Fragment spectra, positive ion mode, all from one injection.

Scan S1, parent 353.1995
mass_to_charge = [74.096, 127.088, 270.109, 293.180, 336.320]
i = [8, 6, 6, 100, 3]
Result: Unassigned. Retention time: 102 s.

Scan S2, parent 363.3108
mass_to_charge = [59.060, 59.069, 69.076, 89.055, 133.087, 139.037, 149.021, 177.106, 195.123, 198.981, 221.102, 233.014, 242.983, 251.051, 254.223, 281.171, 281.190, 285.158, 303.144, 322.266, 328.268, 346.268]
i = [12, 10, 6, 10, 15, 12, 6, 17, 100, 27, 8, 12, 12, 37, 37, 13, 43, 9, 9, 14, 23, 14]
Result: No confident match or formula. Retention time: 102 s.

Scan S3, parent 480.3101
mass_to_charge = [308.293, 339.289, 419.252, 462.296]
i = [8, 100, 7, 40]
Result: lysophosphatidylethanolamine; LPE 18:1; C23H46NO7P; [M+H]+. The chain is known only by its carbons and double bonds. Retention time: 111 s.
Peaks: m/z 462.296 C23H45NO6P+ (H2O lost) | m/z 339.289 C21H39O3+ (C2H8NO4P lost)

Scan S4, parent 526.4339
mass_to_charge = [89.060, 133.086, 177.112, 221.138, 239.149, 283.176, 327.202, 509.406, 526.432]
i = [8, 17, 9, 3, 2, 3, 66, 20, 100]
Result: C27H60NO8+; most likely C27H56O8 as [M+NH4]+. No structure assigned. Retention time: 121 s.
Peaks: m/z 526.432 precursor | m/z 509.406 C27H57O8+ (NH3 lost) | m/z 327.202 C14H31O8+ (C13H29N lost) | m/z 283.176 C12H27O7+

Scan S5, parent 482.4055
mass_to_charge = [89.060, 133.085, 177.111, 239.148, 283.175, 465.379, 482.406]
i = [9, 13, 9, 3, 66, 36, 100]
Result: C25H56NO7+; most likely C25H52O7 as [M+NH4]+. No structure assigned. Likely class: Organooxygen compounds. Retention time: 128 s.
Peaks: m/z 482.406 precursor | m/z 465.379 C25H53O7+ (NH3 lost) | m/z 283.175 C12H27O7+ (C13H29N lost)
Possible structures for C25H52O7 [M+NH4]+ (probability): CCCCCCCCCCCCCOCCOCCOCCOCCOCCOCCO 0.22 | CCCCCCCCCCCC(C)OCCOCCOCCOCCOCCOCCO (in silico) 0.10 | something else 0.68

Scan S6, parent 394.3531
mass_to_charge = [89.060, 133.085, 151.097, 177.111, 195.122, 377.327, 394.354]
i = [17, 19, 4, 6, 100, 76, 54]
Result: C21H48NO5+; most likely C21H44O5 as [M+NH4]+. No structure assigned. Retention time: 130 s.
Peaks: m/z 394.354 precursor | m/z 377.327 C21H45O5+ (NH3 lost) | m/z 195.122 C8H19O5+ (C13H29N lost)
Possible structures for C21H44O5 [M+NH4]+ (probability): 2-[2-[2-(2-tridecoxyethoxy)ethoxy]ethoxy]ethanol, CCCCCCCCCCCCCOCCOCCOCCOCCO 0.26 | 2-[2-[2-[2-(11-methyldodecoxy)ethoxy]ethoxy]ethoxy]ethanol, CC(C)CCCCCCCCCCOCCOCCOCCOCCO 0.03 | something else 0.71

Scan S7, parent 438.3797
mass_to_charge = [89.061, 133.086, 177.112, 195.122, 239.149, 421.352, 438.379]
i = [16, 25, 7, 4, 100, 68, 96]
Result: C23H52NO6+; most likely C23H48O6 as [M+NH4]+. No structure assigned. Likely class: Organooxygen compounds. Retention time: 131 s.
Peaks: m/z 438.379 precursor | m/z 421.352 C23H49O6+ (NH3 lost) | m/z 239.149 C10H23O6+ (C13H29N lost)
Possible structures for C23H48O6 [M+NH4]+ (probability): 2-[2-[2-[2-(2-tridecoxyethoxy)ethoxy]ethoxy]ethoxy]ethanol, CCCCCCCCCCCCCOCCOCCOCCOCCOCCO 0.20 | CCCCCCCCCCCC(C)OCCOCCOCCOCCOCCO (in silico) 0.08 | CC(C)CC(C)CCCC(C)CCOCCOCCOCCOCCOCCO 0.03 | something else 0.69

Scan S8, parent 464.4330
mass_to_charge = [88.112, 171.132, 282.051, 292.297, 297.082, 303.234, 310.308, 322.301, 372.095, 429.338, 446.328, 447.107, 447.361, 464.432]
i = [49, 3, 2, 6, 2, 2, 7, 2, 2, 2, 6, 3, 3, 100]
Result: No annotation. Retention time: 131 s.

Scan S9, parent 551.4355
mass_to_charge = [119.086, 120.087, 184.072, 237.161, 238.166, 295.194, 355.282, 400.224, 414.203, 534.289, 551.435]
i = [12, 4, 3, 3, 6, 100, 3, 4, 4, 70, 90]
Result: No confident match or formula. Retention time: 136 s.

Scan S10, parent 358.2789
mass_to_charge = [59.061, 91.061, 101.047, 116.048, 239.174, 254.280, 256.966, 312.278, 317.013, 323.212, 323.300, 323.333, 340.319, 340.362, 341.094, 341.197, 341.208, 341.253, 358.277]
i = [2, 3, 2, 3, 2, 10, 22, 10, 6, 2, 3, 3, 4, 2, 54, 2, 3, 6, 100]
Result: Not annotated. Retention time: 144 s.

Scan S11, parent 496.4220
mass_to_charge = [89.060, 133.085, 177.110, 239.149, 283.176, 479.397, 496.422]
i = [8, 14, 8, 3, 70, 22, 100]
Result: C26H58NO7+; most likely C26H54O7 as [M+NH4]+. No structure assigned. Likely class: Organooxygen compounds. Retention time: 146 s.
Peaks: m/z 496.422 precursor | m/z 283.176 C12H27O7+
Possible structures for C26H54O7 [M+NH4]+ (probability): 3,6,9,12,15,18-Hexaoxadotriacontan-1-ol, CCCCCCCCCCCCCCOCCOCCOCCOCCOCCOCCO 0.30 | CCCCCCCCCCCCC(C)OCCOCCOCCOCCOCCOCCO (in silico) 0.07 | something else 0.63

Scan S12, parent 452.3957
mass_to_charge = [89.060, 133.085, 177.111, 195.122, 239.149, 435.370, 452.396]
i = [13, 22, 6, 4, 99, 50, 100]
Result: C24H54NO6+; most likely C24H50O6 as [M+NH4]+. No structure assigned. Retention time: 149 s.
Peaks: m/z 452.396 precursor | m/z 435.370 C24H51O6+ (NH3 lost) | m/z 239.149 C10H23O6+
Possible structures for C24H50O6 [M+NH4]+ (probability): CCCCCCCCCCCCCCOCCOCCOCCOCCOCCO 0.43 | CCCCCCCCCCCCC(C)OCCOCCOCCOCCOCCO (in silico) 0.05 | something else 0.52

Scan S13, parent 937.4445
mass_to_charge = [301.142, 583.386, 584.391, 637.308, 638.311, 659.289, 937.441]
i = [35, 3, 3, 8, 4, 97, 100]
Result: Unknown. Retention time: 155 s.

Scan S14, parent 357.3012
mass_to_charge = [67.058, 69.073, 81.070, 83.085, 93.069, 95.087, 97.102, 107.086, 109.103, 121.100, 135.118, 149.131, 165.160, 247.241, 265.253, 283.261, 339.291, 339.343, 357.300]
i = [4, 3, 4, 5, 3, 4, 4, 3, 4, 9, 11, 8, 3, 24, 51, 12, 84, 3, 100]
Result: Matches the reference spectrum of MG 18:1: C21H40O4, ion [M+H]+. The chain is known only by its carbons and double bonds. Retention time: 169 s.
Peaks: m/z 357.300 precursor | m/z 339.291 C21H39O3+ (H2O lost) | m/z 265.253 C18H33O+ (C3H8O3 lost) | m/z 247.241 C18H31+ (C3H10O4 lost) | m/z 121.100 C9H13+ | m/z 107.086 C8H11+ | m/z 97.102 C7H13+ | m/z 93.069 C7H9+ | m/z 83.085 C6H11+ | m/z 81.070 C6H9+

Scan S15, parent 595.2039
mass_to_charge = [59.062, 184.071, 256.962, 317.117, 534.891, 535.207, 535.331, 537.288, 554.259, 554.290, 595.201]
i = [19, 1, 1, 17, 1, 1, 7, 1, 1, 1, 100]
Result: Unknown. Retention time: 181 s.

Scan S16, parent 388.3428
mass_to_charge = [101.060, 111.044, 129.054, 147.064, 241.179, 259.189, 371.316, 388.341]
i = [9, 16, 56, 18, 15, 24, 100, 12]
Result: The ion is C22H46NO4+. Retention time: 205 s.
Peaks: m/z 388.341 precursor | m/z 371.316 C22H43O4+ (NH3 lost) | m/z 259.189 C14H27O4+ (C8H19N lost) | m/z 129.054 C6H9O3+ | m/z 111.044 C6H7O2+ | m/z 101.060 C5H9O2+

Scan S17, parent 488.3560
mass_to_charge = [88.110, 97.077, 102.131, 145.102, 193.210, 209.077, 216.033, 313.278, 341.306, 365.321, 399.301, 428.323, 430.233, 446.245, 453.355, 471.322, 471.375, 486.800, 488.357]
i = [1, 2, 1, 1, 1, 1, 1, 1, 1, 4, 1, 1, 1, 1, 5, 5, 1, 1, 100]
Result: Not annotated. Retention time: 213 s.

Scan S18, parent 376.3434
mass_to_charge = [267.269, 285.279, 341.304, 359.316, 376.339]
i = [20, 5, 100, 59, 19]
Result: C21H46NO4+; most likely C21H42O4 as [M+NH4]+. No structure assigned. Retention time: 222 s.
Peaks: m/z 376.339 precursor | m/z 359.316 C21H43O4+ (NH3 lost) | m/z 341.304 C21H41O3+ (H2O + NH3 lost) | m/z 285.279 C18H37O2+ (C3H9NO2 lost) | m/z 267.269 C18H35O+ (C3H11NO3 lost)

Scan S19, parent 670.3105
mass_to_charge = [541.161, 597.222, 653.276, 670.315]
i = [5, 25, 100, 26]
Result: Unassigned. Retention time: 226 s.

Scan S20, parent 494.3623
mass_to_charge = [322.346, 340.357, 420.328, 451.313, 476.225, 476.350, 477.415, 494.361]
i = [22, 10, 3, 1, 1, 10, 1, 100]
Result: Lipid LPE O-20:1 (C25H52NO6P, [M+H]+); chains and positions are not fixed. Retention time: 228 s.
Peaks: m/z 494.361 precursor | m/z 476.350 C25H51NO5P+ (H2O lost) | m/z 340.357 C22H46NO+ (C3H7O5P lost) | m/z 322.346 C22H44N+ (C3H9O6P lost)

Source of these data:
Organism: Homo sapiens
Sample metadata: method: positive mode QTOF lipidomics; genotype: PPP1R3B overexpression; time: 24 h; strain: HuH-7 Lok; material: cultured hepatoma cells; treatment: oleic acid 200 uM; medium: delipidated serum DMEM
Dataset: Metabolomics Workbench ST000678 - GNPS - Functional genomics study on Non Alcoholic fatty liver disease (NAFLD)
Tags: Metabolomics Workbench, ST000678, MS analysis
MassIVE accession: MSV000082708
